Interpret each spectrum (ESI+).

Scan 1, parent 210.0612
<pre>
(111.0078 | 4) <C5H3O3+>;
(129.0183 | 100) <C5H5O4+>;
(139.0027 | 22);
(139.1229 | 3);
(147.0289 | 47) <C5H7O5+>;
(157.0134 | 46) <C6H5O5+>;
(164.0704 | 1);
(164.1070 | 4);
(175.0239 | 13) <C6H7O6+>;
(193.0348 | 3) <C6H9O7+>
</pre>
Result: Neutral formula C6H8O7 ([M+NH4]+); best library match Citric acid, SMILES C(C(=O)O)C(O)(CC(=O)O)C(=O)O. (Organic acids and derivatives / Carboxylic acids and derivatives). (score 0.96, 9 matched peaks). RT = 0.5 min

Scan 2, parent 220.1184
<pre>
(85.0649 | 7) <C5H9O+>;
(90.0551 | 100) <C3H8NO2+>;
(98.0237 | 8) <C4H4NO2+>;
(103.0755 | 8) <C5H11O2+ (*C(O)C(C)(C)CO)>;
(116.0343 | 17) <C4H6NO3+ (*C(=O)NCCC(=O)O)>;
(124.0758 | 14) <C7H10NO+>;
(142.0863 | 9) <C7H12NO2+>;
(184.0969 | 28) <C9H14NO3+>;
(202.1075 | 42) <C9H16NO4+>;
(220.1181 | 40) <C9H18NO5+ (precursor)>
</pre>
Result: pantothenic acid, C9H17NO5, [M+H]+, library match (level 2). SMILES CC(C)(CO)C(O)C(=O)NCCC(=O)O. (Organooxygen compounds). RT = 0.6 min

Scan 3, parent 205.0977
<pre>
(118.0652 | 10) <C8H8N+>;
(130.0652 | 1) <C9H8N+>;
(132.0809 | 4) <C9H10N+>;
(142.0651 | 1) <C10H8N+>;
(143.0731 | 1);
(144.0809 | 13) <C10H10N+>;
(146.0602 | 78) <C9H8NO+>;
(159.0919 | 8) <C10H11N2+>;
(170.0603 | 4) <C11H8NO+>;
(188.0708 | 100) <C11H10NO2+>
</pre>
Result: C11H12N2O2, seen as [M+H]+. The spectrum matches Tryptophan, C(=O)(O)C(N)Cc1c[nH]c2ccccc12 (MSI level 2). Could also be O=C(O)CNCc1c[nH]c2ccccc12. (Indoles and derivatives). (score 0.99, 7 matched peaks). RT = 1.3 min

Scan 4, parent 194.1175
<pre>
(107.0494 | 5) <C7H7O+>;
(135.0441 | 59) <C8H7O2+>;
(152.0708 | 22) <C8H10NO2+>;
(166.0866 | 5) <C9H12NO2+>;
(176.0704 | 1);
(194.1177 | 100) <C11H16NO2+ (precursor)>
</pre>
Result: Ion formula C11H16NO2+; adduct and structure open. RT = 1.4 min.
Ranked candidates for C11H17NO3 [M+H-H2O]+: isoproterenol, CC(C)NCC(O)c1ccc(O)c(O)c1: 30%; not listed: 70%

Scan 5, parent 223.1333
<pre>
(83.0494 | 13) <C5H7O+>;
(91.0543 | 14) <C7H7+>;
(93.0700 | 69) <C7H9+>;
(121.0649 | 100) <C8H9O+>;
(127.0755 | 13) <C7H11O2+>;
(149.0963 | 21);
(159.1171 | 18) <C12H15+>;
(187.1119 | 11) <C13H15O+>;
(205.1226 | 15) <C13H17O2+>;
(223.1332 | 17) <C13H19O3+ (precursor)>
</pre>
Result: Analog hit: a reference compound | CC(=O)CCCCC(=O)CCCCC(=O)O | [M+H-H2O]+ | delta +12.0000 | +C. Ion formula C13H19O3+. The link is tentative. RT = 1.5 min

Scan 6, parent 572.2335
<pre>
(85.0287 | 5) <C4H5O2+>;
(137.0598 | 100) <C8H9O2+>;
(191.0712 | 6) <C11H11O3+>;
(277.0859 | 5) <C18H13O3+>;
(285.1127 | 4);
(297.1115 | 7) <C18H17O4+>;
(309.1119 | 16) <C19H17O4+>;
(315.1230 | 5) <C18H19O5+>;
(327.1229 | 13);
(345.1336 | 30) <C19H21O6+>
</pre>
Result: Ion C26H38NO13+, likely [M+NH4]+ of C26H34O13; structure open. RT = 1.7 min.
Ranked candidates for C26H34O13 [M+NH4]+: COc1cc(C2OCC(O)(Cc3ccc(OC4OC(CO)C(O)C(O)C4O)c(OC)c3)C2(O)CO)ccc1O: 6%; COc1cc(CC2(O)COC(c3ccc(OC4OC(CO)C(O)C(O)C4O)c(OC)c3)C2(O)CO)ccc1O: 4%; not listed: 90%

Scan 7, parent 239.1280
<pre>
(81.0701 | 47) <C6H9+>;
(83.0493 | 25) <C5H7O+>;
(93.0699 | 42) <C7H9+>;
(109.0648 | 29) <C7H9O+>;
(137.0597 | 64) <C8H9O2+>;
(173.0962 | 19) <C12H13O+>;
(175.1118 | 22) <C12H15O+>;
(191.1067 | 22) <C12H15O2+>;
(221.1174 | 30) <C13H17O3+>;
(239.1279 | 100) <C13H19O4+ (precursor)>
</pre>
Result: Ion formula C13H19O4+; adduct and structure open. RT = 1.7 min

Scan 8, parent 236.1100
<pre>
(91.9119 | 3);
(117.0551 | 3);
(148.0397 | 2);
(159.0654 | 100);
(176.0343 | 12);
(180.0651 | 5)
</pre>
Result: Unknown. RT = 1.8 min

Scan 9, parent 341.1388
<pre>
(137.0598 | 100) <C8H9O2+>;
(187.0755 | 62) <C12H11O2+>;
(189.0912 | 30) <C12H13O2+>;
(217.0861 | 38) <C13H13O3+>;
(263.1066 | 22) <C18H15O2+>;
(270.0886 | 20) <C16H14O4+•>;
(279.1015 | 26) <C18H15O3+>;
(291.1014 | 54) <C19H15O3+>;
(311.1274 | 24) <C19H19O4+>;
(323.1278 | 45) <C20H19O4+>
</pre>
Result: Ion formula C20H21O5+; adduct and structure open. RT = 1.9 min

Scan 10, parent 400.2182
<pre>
(85.0286 | 100) <C4H5O2+>;
(97.0285 | 58) <C5H5O2+>;
(109.0285 | 10) <C6H5O2+>;
(115.0391 | 33) <C5H7O3+>;
(127.0390 | 47) <C6H7O3+>;
(133.0496 | 36) <C5H9O4+>;
(145.0497 | 78) <C6H9O4+>;
(163.0603 | 21) <C6H11O5+>;
(241.0709 | 10);
(259.0813 | 9)
</pre>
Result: Ion C16H34NO10+, likely [M+NH4]+ of C16H30O10; structure open. Class: Fatty Acyls. RT = 2.0 min.
Ranked candidates for C16H30O10 [M+NH4]+: CC(C)CCOC1OC(COC2OCC(O)C(O)C2O)C(O)C(O)C1O: 13%; CCCCCOC1OC(COC2OCC(O)C(O)C2O)C(O)C(O)C1O (in silico): 7%; not listed: 80%

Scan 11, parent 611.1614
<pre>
(299.0548 | 78) <C16H11O6+>;
(325.0705 | 12) <C18H13O6+>;
(329.0657 | 100) <C17H13O7+>;
(339.0866 | 11) <C19H15O6+>;
(353.0660 | 50) <C19H13O7+>;
(383.0764 | 27) <C20H15O8+>;
(395.0764 | 20);
(413.0869 | 20) <C21H17O9+>;
(431.0974 | 24) <C21H19O10+>;
(449.1082 | 20) <C21H21O11+>
</pre>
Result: Ion formula C27H31O16+; adduct and structure open. Class: Flavonoids. RT = 2.2 min

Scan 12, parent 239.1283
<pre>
(93.0700 | 52) <C7H9+>;
(107.0855 | 38) <C8H11+>;
(109.0649 | 27) <C7H9O+>;
(133.1013 | 57) <C10H13+>;
(147.0442 | 78);
(161.0961 | 60) <C11H13O+>;
(165.0547 | 69) <C9H9O3+>;
(175.1120 | 69) <C12H15O+>;
(179.1068 | 100) <C11H15O2+>;
(239.1280 | 73) <C13H19O4+ (precursor)>
</pre>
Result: Ion C13H19O4+, likely [M+H]+ of C13H18O4; structure open. RT = 2.2 min

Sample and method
Source: Cucumis melo
Mass spectrometer: q-exactive
Study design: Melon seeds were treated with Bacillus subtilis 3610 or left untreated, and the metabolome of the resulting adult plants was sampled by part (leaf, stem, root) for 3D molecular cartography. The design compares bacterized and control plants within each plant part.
Time: 45 days plant
Material: leaf
Treatment: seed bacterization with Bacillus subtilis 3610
Data set: Bacterized plants 2 - control and 3610
